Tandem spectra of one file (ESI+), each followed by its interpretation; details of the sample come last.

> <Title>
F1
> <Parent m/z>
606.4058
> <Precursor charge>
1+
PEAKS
59.049 (18) (C3H7O+),
87.044 (15) (C4H7O2+),
89.060 (100) (C4H9O2+),
101.060 (5) (C5H9O2+),
103.075 (10) (C5H11O2+),
131.070 (3),
133.086 (54) (C6H13O3+),
147.102 (9) (C7H15O3+),
177.112 (11) (C8H17O4+),
191.128 (4)
-> Likely formula C27H56O13 ([M+NH4]+, ion C27H60NO13+). Likely class: Organooxygen compounds. RT 2.9 min.

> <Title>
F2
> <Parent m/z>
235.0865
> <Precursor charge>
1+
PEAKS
55.054 (3),
73.065 (2),
81.070 (1),
91.054 (2) (C7H7+ (C8H4N2O lost)),
95.085 (1),
101.060 (5),
105.070 (1),
119.085 (1),
120.081 (2),
133.101 (1),
159.117 (1),
206.084 (12) (C14H10N2+•),
207.091 (14) (C14H11N2+ (CO lost)),
235.086 (100) (C15H11N2O+ (precursor))
-> Likely formula C15H10N2O ([M+H]+, ion C15H11N2O+). RT 2.9 min.
Possible structures for C15H10N2O [M+H]+ (probability): 1-(furan-2-yl)-9H-pyrido[3,4-b]indole, c1coc(-c2nccc3c2[nH]c2ccccc23)c1, p=6% | 1-(furan-3-yl)-9H-pyrido[3,4-b]indole, c1ccc2c(c1)[nH]c1c(-c3ccoc3)nccc12, p=6% | 2,10-dihydropyrrolo[2,3-a]carbazole-3-carbaldehyde, O=CC1=c2ccc3c([nH]c4ccccc43)c2=NC1, p=6% | 3,6-dihydropyrrolo[2,3-c]carbazole-1-carbaldehyde, O=Cc1c[nH]c2ccc3[nH]c4ccccc4c3c12, p=5% | C1=COn2ccc3c4ccccc4nc-3c2C=C1, p=3% | something else, p=74%

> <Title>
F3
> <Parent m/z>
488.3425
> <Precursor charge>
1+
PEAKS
59.049 (67) (C3H7O+),
73.065 (4) (C4H9O+),
87.044 (15) (C4H7O2+),
89.060 (100) (C4H9O2+),
101.060 (9) (C5H9O2+),
103.075 (34) (C5H11O2+),
117.054 (9) (C5H9O3+),
117.091 (5) (C6H13O2+),
133.086 (44) (C6H13O3+),
147.101 (27) (C7H15O3+),
161.117 (5) (C8H17O3+),
177.112 (6) (C8H17O4+),
191.128 (7) (C9H19O4+),
205.143 (4)
-> Likely formula C22H46O10 ([M+NH4]+, ion C22H50NO10+). Likely class: Organooxygen compounds. RT 2.9 min.
Possible structures for C22H46O10 [M+NH4]+ (probability): CCCOCCOCCOCCOCCOCCOCCOCCOCCOCCOC, p=28% | COCCOCCOCCOCCOCCOCCOCCOCCOCCOC(C)C, p=11% | something else, p=61%

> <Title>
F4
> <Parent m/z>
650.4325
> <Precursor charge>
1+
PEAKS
59.049 (17) (C3H7O+),
87.044 (15) (C4H7O2+),
89.060 (100) (C4H9O2+),
101.060 (3),
103.075 (9) (C5H11O2+),
131.070 (4) (C6H11O3+),
133.086 (53) (C6H13O3+),
147.101 (8) (C7H15O3+),
177.112 (11) (C8H17O4+)
-> Likely formula C29H60O14 ([M+NH4]+, ion C29H64NO14+). Likely class: Organooxygen compounds. RT 2.9 min.

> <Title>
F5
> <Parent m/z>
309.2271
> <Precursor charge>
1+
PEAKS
57.034 (9) (C3H5O+),
59.049 (100) (C3H7O+),
117.091 (15) (C6H13O2+ (C9H20O4 lost))
-> Likely formula C15H32O6 ([M+H]+, ion C15H33O6+). Likely class: Organooxygen compounds. RT 2.9 min.
Possible structures for C15H32O6 [M+H]+ (probability): PPG (5), CC(O)COC(C)COC(C)COC(C)COC(C)CO, p=28% | CC(O)COCC(C)OC(C)COCC(C)OC(C)CO, p=8% | CC(O)COC(C)COCC(C)OCC(C)OCC(C)O, p=4% | OCCCOCCCOCCCOCCCOCCCO, p=3% | something else, p=57%

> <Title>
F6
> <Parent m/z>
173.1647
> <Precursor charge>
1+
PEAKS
57.070 (51) (C4H9+ (C5H12N2O lost)),
74.096 (95) (C4H12N+ (C5H9NO lost)),
90.903 (8),
95.085 (23) (C7H11+ (C2H10N2O lost)),
109.101 (3),
117.102 (4) (C5H13N2O+ (C4H8 lost)),
122.019 (10),
131.929 (4),
132.003 (3),
149.940 (16),
150.014 (13),
173.165 (100) (C9H21N2O+ (precursor))
-> Likely formula C9H20N2O ([M+H]+, ion C9H21N2O+). Likely class: Organic carbonic acids and derivatives. RT 2.9 min.
Possible structures for C9H20N2O [M+H]+ (probability): N,N'-Dibutylurea, CCCCNC(=O)NCCCC, p=27% | something else, p=73%

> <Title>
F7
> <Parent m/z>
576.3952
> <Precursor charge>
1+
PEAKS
59.049 (38) (C3H7O+),
73.028 (4) (C3H5O2+),
86.096 (8),
87.044 (15) (C4H7O2+),
89.060 (100) (C4H9O2+),
101.060 (8) (C5H9O2+),
103.075 (23) (C5H11O2+),
117.054 (6) (C5H9O3+),
120.081 (23),
133.086 (46) (C6H13O3+),
147.102 (17) (C7H15O3+),
177.112 (9) (C8H17O4+),
191.127 (6) (C9H19O4+),
330.181 (6)
-> Ion formula C26H58NO12+; adduct and structure open. Likely class: Organooxygen compounds. RT 2.9 min.

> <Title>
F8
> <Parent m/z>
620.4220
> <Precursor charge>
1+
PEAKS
59.049 (31) (C3H7O+),
73.028 (4),
73.065 (3),
87.044 (14) (C4H7O2+),
89.060 (100) (C4H9O2+),
101.060 (7) (C5H9O2+),
103.075 (15) (C5H11O2+),
107.070 (4),
117.055 (4) (C5H9O3+),
131.070 (3),
133.086 (53) (C6H13O3+),
147.102 (12) (C7H15O3+),
177.112 (10) (C8H17O4+),
191.128 (5) (C9H19O4+)
-> Likely formula C28H58O13 ([M+NH4]+, ion C28H62NO13+). Likely class: Organooxygen compounds. RT 2.9 min.

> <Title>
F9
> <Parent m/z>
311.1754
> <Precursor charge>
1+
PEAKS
181.076 (1) (C12H9N2+ (C7H14O2 lost)),
182.084 (15) (C12H10N2+•),
195.091 (3) (C13H11N2+ (C6H12O2 lost)),
265.169 (6) (C18H21N2+ (CH2O2 lost)),
293.165 (30) (C19H21N2O+ (H2O lost)),
311.176 (100) (C19H23N2O2+ (precursor))
-> Likely formula C19H22N2O2 ([M+H]+, ion C19H23N2O2+). RT 2.9 min.
Possible structures for C19H22N2O2 [M+H]+ (probability): O=C(O)CCCCCCCc1nccc2c1[nH]c1ccccc12 (in silico), p=17% | 9-cyclopenta[f]indazol-3-ylnonanoic acid, O=C(O)CCCCCCCCC1=NN=c2cc3c(cc21)=CC=C3, p=12% | something else, p=71%

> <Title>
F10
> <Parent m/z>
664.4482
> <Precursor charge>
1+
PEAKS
59.049 (27) (C3H7O+),
73.065 (5) (C4H9O+),
87.044 (17) (C4H7O2+),
89.060 (100) (C4H9O2+),
101.060 (7) (C5H9O2+),
103.075 (16) (C5H11O2+),
117.054 (4),
117.091 (4),
129.090 (3),
131.070 (4),
133.086 (55) (C6H13O3+),
147.102 (11) (C7H15O3+),
177.112 (10) (C8H17O4+),
191.128 (5) (C9H19O4+)
-> Likely formula C30H62O14 ([M+NH4]+, ion C30H66NO14+). Likely class: Organooxygen compounds. RT 2.9 min.

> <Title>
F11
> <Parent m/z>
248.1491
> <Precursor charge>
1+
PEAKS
55.018 (4) (C3H3O+ (C8H19NO4 lost)),
83.086 (4),
93.070 (19) (C7H9+ (C4H13NO5 lost)),
111.080 (13) (C7H11O+ (C4H11NO4 lost)),
121.065 (9) (C8H9O+ (C3H13NO4 lost)),
139.075 (85) (C8H11O2+ (C3H11NO3 lost)),
153.091 (5) (C9H13O2+ (C2H9NO3 lost)),
167.070 (100) (C9H11O3+ (C2H11NO2 lost)),
171.101 (9) (C9H15O3+ (C2H7NO2 lost)),
185.081 (7) (C9H13O4+ (C2H9NO lost)),
199.096 (33) (C10H15O4+ (CH7NO lost)),
234.095 (11)
-> Likely formula C11H18O5 ([M+NH4]+, ion C11H22NO5+). Likely class: Keto acids and derivatives. RT 3.0 min.

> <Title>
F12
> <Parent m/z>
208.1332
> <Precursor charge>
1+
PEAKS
57.070 (14) (C4H9+ (C8H9NO2 lost)),
74.096 (33) (C4H12N+ (C8H6O2 lost)),
79.054 (6) (C6H7+ (C6H11NO2 lost)),
84.960 (16),
95.049 (21) (C6H7O+ (C6H11NO lost)),
101.060 (3) (C5H9O2+ (C7H9N lost)),
102.970 (4),
106.998 (7),
107.049 (44) (C7H7O+ (C5H11NO lost)),
121.028 (12) (C7H5O2+ (C5H13N lost)),
135.044 (41) (C8H7O2+ (C4H11N lost)),
143.997 (6),
160.079 (23),
208.133 (100) (C12H18NO2+ (precursor))
-> Ion formula C12H18NO2+; adduct and structure open. RT 3.0 min.

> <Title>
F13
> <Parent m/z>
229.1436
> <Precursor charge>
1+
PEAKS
81.070 (26) (C6H9+ (C6H12O4 lost)),
91.054 (39) (C7H7+ (C5H14O4 lost)),
95.085 (24) (C7H11+ (C5H10O4 lost)),
109.101 (18) (C8H13+ (C4H8O4 lost)),
119.085 (100) (C9H11+ (C3H10O4 lost)),
133.101 (22) (C10H13+ (C2H8O4 lost)),
137.096 (71) (C9H13O+ (C3H8O3 lost)),
147.080 (21) (C10H11O+ (C2H10O3 lost)),
147.117 (37) (C11H15+ (CH6O4 lost)),
151.112 (29) (C10H15O+ (C2H6O3 lost)),
165.091 (64) (C10H13O2+ (C2H8O2 lost)),
165.127 (26) (C11H17O+ (CH2O2 + H2O lost)),
179.106 (24) (C11H15O2+ (CH6O2 lost)),
193.122 (24) (C12H17O2+ (2 H2O lost))
-> Likely formula C12H20O4 ([M+H]+, ion C12H21O4+). RT 3.0 min.

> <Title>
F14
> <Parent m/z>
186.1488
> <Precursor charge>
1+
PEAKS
70.065 (7) (C4H8N+ (C6H12O2 lost)),
71.049 (15) (C4H7O+ (C6H13NO lost)),
71.086 (8) (C5H11+ (C5H9NO2 lost)),
84.044 (11) (C4H6NO+ (C6H14O lost)),
86.060 (2) (C4H8NO+ (C6H12O lost)),
88.112 (21) (C5H14N+ (C5H6O2 lost)),
98.060 (53) (C5H8NO+ (C5H12O lost)),
101.060 (8) (C5H9O2+ (C5H11N lost)),
104.050 (4),
126.128 (12) (C8H16N+ (C2H4O2 lost)),
130.086 (13) (C6H12NO2+ (C4H8 lost)),
131.060 (7),
159.055 (18),
186.149 (100) (C10H20NO2+ (precursor))
-> Likely formula C10H19NO2 ([M+H]+, ion C10H20NO2+). RT 3.0 min.

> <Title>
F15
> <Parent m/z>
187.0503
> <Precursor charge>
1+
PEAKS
67.054 (4),
81.070 (4),
88.022 (4),
104.050 (22) (C7H6N+ (C3HNO2 lost)),
109.101 (13),
123.116 (4),
131.060 (36) (C8H7N2+ (C2O2 lost)),
143.061 (5) (C9H7N2+ (CO2 lost)),
159.055 (100) (C9H7N2O+ (CO lost)),
187.050 (75) (C10H7N2O2+ (precursor))
-> Ion formula C10H7N2O2+; adduct and structure open. May be an in-source fragment. RT 3.1 min.

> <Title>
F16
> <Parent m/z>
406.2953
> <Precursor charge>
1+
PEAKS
199.148 (14) (C15H19+),
209.133 (17),
227.143 (20),
235.148 (14),
243.138 (26),
253.158 (14),
307.242 (32) (C23H31+ (CH9NO4 lost)),
317.227 (36) (C24H29+ (H11NO4 lost)),
335.237 (100) (C24H31O+ (H9NO3 lost)),
352.264 (24) (C24H34NO+ (3 H2O lost)),
353.248 (84) (C24H33O2+ (2 H2O + NH3 lost)),
370.275 (26) (C24H36NO2+ (2 H2O lost)),
371.257 (18) (C24H35O3+ (H2O + NH3 lost)),
388.286 (13) (C24H38NO3+ (H2O lost))
-> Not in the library, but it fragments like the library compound (CC(CCC(=O)OCCN)C1CCC2C3C(O)CC4CC(O)CCC4(C)C3CC(=O)C12C) offset by -44.0262 = -C2H4O. Likely C24H39NO4, observed as [M+H]+. Treat the relationship as a lead only. RT 3.1 min.

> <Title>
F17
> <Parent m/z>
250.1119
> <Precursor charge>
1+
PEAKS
69.070 (18) (C5H9+ (C6H7N5S lost)),
134.046 (10) (C5H4N5+ (C6H12S lost)),
165.023 (5) (C6H5N4S+ (C5H11N lost)),
182.049 (100) (C6H8N5S+ (C5H8 lost)),
194.049 (15) (C7H8N5S+ (C4H8 lost)),
250.112 (45) (C11H16N5S+ (precursor))
-> Ion formula C11H16N5S+; adduct and structure open. RT 3.1 min.

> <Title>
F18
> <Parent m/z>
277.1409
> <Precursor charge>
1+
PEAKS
62.982 (2),
67.054 (2) (C5H7+),
79.054 (2) (C6H7+ (C8H15NaO4 lost)),
81.070 (3) (C6H9+ (C8H13NaO4 lost)),
93.070 (4) (C7H9+ (C7H13NaO4 lost)),
95.086 (2) (C7H11+ (C7H11NaO4 lost)),
107.086 (3) (C8H11+ (C6H11NaO4 lost)),
121.101 (2) (C9H13+ (C5H9NaO4 lost)),
133.049 (3) (C5H9O4+ (C9H13Na lost)),
157.050 (12) (C7H9O4+ (C7H13Na lost)),
190.032 (12),
196.104 (2),
198.056 (2),
277.141 (100) (C14H22NaO4+ (precursor))
-> Ion formula C14H22NaO4+; adduct and structure open. Another ion of the same compound would help confirm this. RT 3.1 min.

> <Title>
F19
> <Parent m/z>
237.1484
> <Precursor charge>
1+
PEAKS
55.054 (44) (C4H7+ (C10H14O3 lost)),
69.070 (16) (C5H9+ (C9H12O3 lost)),
81.070 (11) (C6H9+ (C8H12O3 lost)),
93.070 (13) (C7H9+ (C7H12O3 lost)),
95.085 (15) (C7H11+ (C7H10O3 lost)),
97.101 (20) (C7H13+ (C7H8O3 lost)),
107.085 (10) (C8H11+ (C6H10O3 lost)),
121.101 (14) (C9H13+ (C5H8O3 lost)),
125.023 (26) (C6H5O3+ (C8H16 lost)),
125.060 (12) (C7H9O2+ (C7H12O lost)),
141.054 (26) (C7H9O3+ (C7H12 lost)),
153.055 (51) (C8H9O3+ (C6H12 lost)),
159.117 (12) (C12H15+ (C2H6O3 lost)),
237.148 (100) (C14H21O3+ (precursor))
-> Ion formula C14H21O3+; adduct and structure open. RT 3.1 min.

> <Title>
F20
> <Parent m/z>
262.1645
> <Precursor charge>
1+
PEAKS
55.018 (8) (C3H3O+),
91.054 (5) (C7H7+ (C5H17NO5 lost)),
93.070 (11) (C7H9+ (C5H15NO5 lost)),
107.085 (21) (C8H11+ (C4H13NO5 lost)),
121.084 (4),
125.096 (30) (C8H13O+ (C4H11NO4 lost)),
135.080 (16) (C9H11O+ (C3H13NO4 lost)),
153.091 (100) (C9H13O2+ (C3H11NO3 lost)),
167.107 (13) (C10H15O2+ (C2H9NO3 lost)),
171.101 (5) (C9H15O3+ (C3H9NO2 lost)),
181.086 (65) (C10H13O3+ (C2H11NO2 lost)),
185.117 (7) (C10H17O3+ (C2H7NO2 lost)),
199.096 (41) (C10H15O4+ (C2H9NO lost)),
213.112 (40) (C11H17O4+ (CH7NO lost))
-> Likely formula C12H20O5 ([M+NH4]+, ion C12H24NO5+). RT 3.1 min.
Possible structures for C12H20O5 [M+NH4]+ (probability): dimethyl 4-oxodecanedioate, COC(=O)CCCCCC(=O)CCC(=O)OC, p=42% | dimethyl 5-oxodecanedioate, COC(=O)CCCCC(=O)CCCC(=O)OC, p=4% | something else, p=54%

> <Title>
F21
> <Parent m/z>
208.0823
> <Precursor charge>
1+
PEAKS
57.070 (21) (C4H9+ (C4H9NOS2 lost)),
74.096 (4),
78.967 (10) (CH3S2+ (C7H15NO lost)),
84.960 (27),
85.065 (11) (C5H9O+ (C3H9NS2 lost)),
102.970 (6),
106.998 (35) (C3H7S2+ (C5H11NO lost)),
107.049 (4) (C7H7O+ (CH11NS2 lost)),
124.025 (11) (C3H10NS2+ (C5H8O lost)),
125.986 (3),
135.044 (4),
143.997 (9),
160.079 (100) (C7H14NOS+ (CH4S lost)),
184.969 (3)
-> Likely formula C8H17NOS2 ([M+H]+, ion C8H18NOS2+). Likely class: Fatty Acyls. RT 3.1 min.

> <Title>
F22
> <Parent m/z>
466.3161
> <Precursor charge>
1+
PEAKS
76.039 (30) (C2H6NO2+),
81.070 (11) (C6H9+),
107.086 (10) (C8H11+),
158.081 (16) (C7H12NO3+ from *C(C)CCC(=O)NCC(=O)O),
159.117 (13) (C12H15+),
185.133 (10) (C14H17+),
199.148 (16) (C15H19+),
209.133 (28) (C16H17+),
213.164 (16) (C16H21+),
227.143 (22) (C16H19O+),
227.179 (12) (C17H23+),
319.242 (38) (C24H31+ (C2H13NO6 lost)),
337.253 (72) (C24H33O+ (C2H11NO5 lost)),
412.285 (100) (C26H38NO3+ (3 H2O lost))
-> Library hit: glycocholic acid; C26H43NO6; [M+H]+; CC(CCC(=O)NCC(=O)O)C1CCC2C3C(O)CC4CC(O)CCC4(C)C3CC(O)C12C. Compound class: Lipids and lipid-like molecules / Steroids and steroid derivatives. RT 3.1 min.

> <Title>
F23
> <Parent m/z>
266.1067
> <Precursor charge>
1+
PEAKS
69.070 (30) (C5H9+ (C6H7N5OS lost)),
150.041 (4),
198.044 (100) (C6H8N5OS+ (C5H8 lost)),
210.044 (48) (C7H8N5OS+ (C4H8 lost)),
266.107 (32) (C11H16N5OS+ (precursor))
-> Likely formula C11H15N5OS ([M+H]+, ion C11H16N5OS+). Likely class: Imidazopyrimidines. RT 3.1 min.
Possible structures for C11H15N5OS [M+H]+ (probability): CSc1nc(NCC=C(C)C)c2[nH]c(=O)[nH]c2n1 (in silico), p=14% | something else, p=86%

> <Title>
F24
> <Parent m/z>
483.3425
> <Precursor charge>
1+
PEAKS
76.039 (16) (C2H6NO2+),
81.070 (5) (C6H9+),
105.070 (5),
158.081 (11) (C7H12NO3+),
159.117 (7) (C12H15+),
199.148 (6) (C15H19+),
209.132 (13) (C16H17+),
213.164 (8) (C16H21+),
227.143 (10) (C16H19O+),
227.179 (6) (C17H23+),
319.242 (20) (C24H31+ (C2H16N2O6 lost)),
337.253 (46) (C24H33O+ (C2H14N2O5 lost)),
412.284 (100) (C26H38NO3+ (H9NO3 lost)),
430.294 (25) (C26H40NO4+ (2 H2O + NH3 lost))
-> [M+NH4]+ of C26H43NO6. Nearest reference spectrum glycocholic acid, CC(CCC(=O)NCC(=O)O)C1CCC2C3C(O)CC4CC(O)CCC4(C)C3CC(O)C12C; the fit is partial, so an isomer is as likely. (Steroids and steroid derivatives). RT 3.1 min.

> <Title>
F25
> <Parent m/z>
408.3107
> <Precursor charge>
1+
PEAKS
100.076 (29) (C5H10NO+),
107.085 (13) (C8H11+),
119.085 (12) (C9H11+),
157.101 (11) (C12H13+),
159.117 (17) (C12H15+),
199.148 (18) (C15H19+),
209.132 (27) (C16H17+ (C8H25NO4 lost)),
213.164 (18) (C16H21+ (C8H21NO4 lost)),
227.143 (24),
227.179 (12),
319.242 (41) (C24H31+ (H11NO4 lost)),
337.252 (83) (C24H33O+ (H9NO3 lost)),
354.279 (100) (C24H36NO+ (3 H2O lost)),
372.290 (13) (C24H38NO2+ (2 H2O lost))
-> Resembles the [M+H]+ spectrum of glycocholic acid (CC(CCC(=O)NCC(=O)O)C1CCC2C3C(O)CC4CC(O)CCC4(C)C3CC(O)C12C, m/z 466.3163); the precursor differs by -C2H2O2. That gives C24H41NO4 ([M+H]+). The formula is firmer than the structure. RT 3.1 min.

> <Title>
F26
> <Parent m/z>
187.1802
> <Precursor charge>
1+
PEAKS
57.070 (20) (C4H9+ (C6H14N2O lost)),
67.054 (7) (C5H7+ (C5H16N2O lost)),
69.070 (2),
71.086 (21) (C5H11+ (C5H12N2O lost)),
74.096 (38) (C4H12N+ (C6H11NO lost)),
81.070 (4) (C6H9+ (C4H14N2O lost)),
83.085 (2),
85.065 (2),
88.022 (4),
88.112 (52) (C5H14N+ (C5H9NO lost)),
95.086 (4) (C7H11+ (C3H12N2O lost)),
109.101 (27) (C8H13+ (C2H10N2O lost)),
159.055 (2),
187.180 (100) (C10H23N2O+ (precursor))
-> Likely formula C10H22N2O ([M+H]+, ion C10H23N2O+). Likely class: Organic carbonic acids and derivatives. RT 3.2 min.

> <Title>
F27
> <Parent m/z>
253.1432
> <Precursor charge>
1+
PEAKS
67.054 (28) (C5H7+ (C9H14O4 lost)),
81.070 (36) (C6H9+ (C8H12O4 lost)),
93.070 (22) (C7H9+ (C7H12O4 lost)),
95.085 (50) (C7H11+ (C7H10O4 lost)),
107.085 (20) (C8H11+ (C6H10O4 lost)),
109.101 (72) (C8H13+ (C6H8O4 lost)),
113.096 (52) (C7H13O+ (C7H8O3 lost)),
119.085 (22) (C9H11+ (C5H10O4 lost)),
133.101 (22) (C10H13+ (C4H8O4 lost)),
137.096 (17) (C9H13O+ (C5H8O3 lost)),
153.055 (36) (C8H9O3+ (C6H12O lost)),
221.118 (24) (C13H17O3+ (CH4O lost)),
235.132 (19),
253.143 (100) (C14H21O4+ (precursor))
-> Ion formula C14H21O4+; adduct and structure open. RT 3.2 min.

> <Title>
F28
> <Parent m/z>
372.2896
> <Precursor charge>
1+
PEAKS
100.074 (36),
107.084 (14),
119.084 (14),
157.101 (16) (C12H13+),
159.117 (19) (C12H15+),
185.132 (14) (C14H17+ (C10H21NO2 lost)),
199.148 (24) (C15H19+ (C9H19NO2 lost)),
209.132 (37),
213.164 (25) (C16H21+ (C8H17NO2 lost)),
227.143 (32) (C16H19O+ (C8H19NO lost)),
227.178 (15),
319.242 (53) (C24H31+ (2 H2O + NH3 lost)),
337.253 (96) (C24H33O+ (H2O + NH3 lost)),
354.279 (100) (C24H36NO+ (H2O lost))
-> Ion formula C24H38NO2+; adduct and structure open. Likely class: Steroids and steroid derivatives. RT 3.2 min.

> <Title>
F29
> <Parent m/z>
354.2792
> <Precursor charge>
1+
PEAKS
100.076 (45) (C5H10NO+),
105.070 (21) (C8H9+),
107.085 (24) (C8H11+),
119.085 (21) (C9H11+),
145.101 (19) (C11H13+),
159.117 (24) (C12H15+ (C12H21NO lost)),
199.148 (24) (C15H19+ (C9H17NO lost)),
209.132 (29) (C16H17+ (C8H19NO lost)),
213.164 (28) (C16H21+ (C8H15NO lost)),
227.143 (25) (C16H19O+ (C8H17N lost)),
227.179 (20) (C17H23+ (C7H13NO lost)),
319.242 (49) (C24H31+ (H2O + NH3 lost)),
337.252 (100) (C24H33O+ (NH3 lost)),
354.279 (100) (C24H36NO+ (precursor))
-> Ion formula C24H36NO+; adduct and structure open. Likely class: Steroids and steroid derivatives. Possibly an in-source product of F25. RT 3.2 min.

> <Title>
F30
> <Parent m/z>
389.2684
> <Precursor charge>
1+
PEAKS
93.070 (15) (C7H9+),
95.085 (18) (C7H11+),
145.101 (13) (C11H13+),
157.101 (14) (C12H13+),
209.132 (16) (C16H17+ (C8H20O4 lost)),
227.143 (14) (C16H19O+ (C8H18O3 lost)),
235.148 (13),
245.154 (20) (C16H21O2+ (C8H16O2 lost)),
253.158 (15),
271.169 (17) (C18H23O2+ (C6H14O2 lost)),
317.227 (26) (C24H29+ (H8O4 lost)),
335.237 (74) (C24H31O+ (3 H2O lost)),
353.247 (100) (C24H33O2+ (2 H2O lost)),
371.258 (36) (C24H35O3+ (H2O lost))
-> Ion formula C24H37O4+; adduct and structure open. Likely class: Steroids and steroid derivatives. RT 3.2 min.

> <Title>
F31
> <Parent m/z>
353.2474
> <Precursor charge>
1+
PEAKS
95.085 (17) (C7H11+),
143.085 (37) (C11H11+),
157.101 (21) (C12H13+ (C12H20O2 lost)),
183.117 (17) (C14H15+ (C10H18O2 lost)),
225.164 (19) (C17H21+ (C7H12O2 lost)),
235.148 (48) (C18H19+ (C6H14O2 lost)),
245.153 (25) (C16H21O2+ (C8H12 lost)),
253.158 (43) (C18H21O+ (C6H12O lost)),
271.169 (59) (C18H23O2+ (C6H10 lost)),
285.184 (18) (C19H25O2+ (C5H8 lost)),
297.184 (31) (C20H25O2+ (C4H8 lost)),
317.227 (32) (C24H29+ (2 H2O lost)),
335.237 (48) (C24H31O+ (H2O lost)),
353.247 (100) (C24H33O2+ (precursor))
-> Ion formula C24H33O2+; adduct and structure open. Likely class: Steroids and steroid derivatives. Co-elutes with F30, which gives this ion as a fragment: possibly formed in the source. RT 3.2 min.

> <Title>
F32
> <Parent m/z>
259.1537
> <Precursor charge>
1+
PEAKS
81.070 (16) (C6H9+ (C7H14O5 lost)),
93.070 (18) (C7H9+ (C6H14O5 lost)),
95.085 (16) (C7H11+ (C6H12O5 lost)),
107.085 (32) (C8H11+ (C5H12O5 lost)),
111.044 (14) (C6H7O2+ (C7H16O3 lost)),
121.101 (35) (C9H13+ (C4H10O5 lost)),
131.085 (30) (C10H11+ (C3H12O5 lost)),
139.111 (24) (C9H15O+ (C4H8O4 lost)),
149.096 (48) (C10H13O+ (C3H10O4 lost)),
153.091 (22) (C9H13O2+ (C4H10O3 lost)),
167.106 (100) (C10H15O2+ (C3H8O3 lost)),
181.122 (15) (C11H17O2+ (C2H6O3 lost)),
195.101 (55) (C11H15O3+ (C2H8O2 lost)),
213.112 (49) (C11H17O4+ (C2H6O lost))
-> Likely formula C13H22O5 ([M+H]+, ion C13H23O5+). RT 3.2 min.
Possible structures for C13H22O5 [M+H]+ (probability): dimethyl 4-oxoundecanedioate, COC(=O)CCCCCCC(=O)CCC(=O)OC, p=14% | something else, p=86%

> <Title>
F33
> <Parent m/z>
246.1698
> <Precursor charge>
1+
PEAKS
70.065 (10),
91.054 (9) (C7H7+ (C5H17NO4 lost)),
107.085 (8) (C8H11+ (C4H13NO4 lost)),
109.101 (15) (C8H13+ (C4H11NO4 lost)),
120.081 (8),
121.084 (9),
133.101 (43) (C10H13+ (C2H11NO4 lost)),
151.112 (39) (C10H15O+ (C2H9NO3 lost)),
161.096 (14) (C11H13O+ (CH11NO3 lost)),
179.106 (26) (C11H15O2+ (CH9NO2 lost)),
197.117 (10) (C11H17O3+ (CH7NO lost)),
211.133 (35) (C12H19O3+ (H2O + NH3 lost)),
215.128 (100) (C11H19O4+ (CH5N lost)),
229.143 (10) (C12H21O4+ (NH3 lost))
-> Ion formula C12H24NO4+; adduct and structure open. RT 3.2 min.

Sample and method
Source given for the study: community of bacterial strains
Acquired on: Q Exactive Plus
Sample metadata: extract: ethyl acetate; setting: sponge inner cup; material: bacterial culture ethyl acetate extract; medium: marine broth; method: Q Exactive Plus, C18, positive mode
Project: 18 Bacterial Strains Cliona Patera 03092020
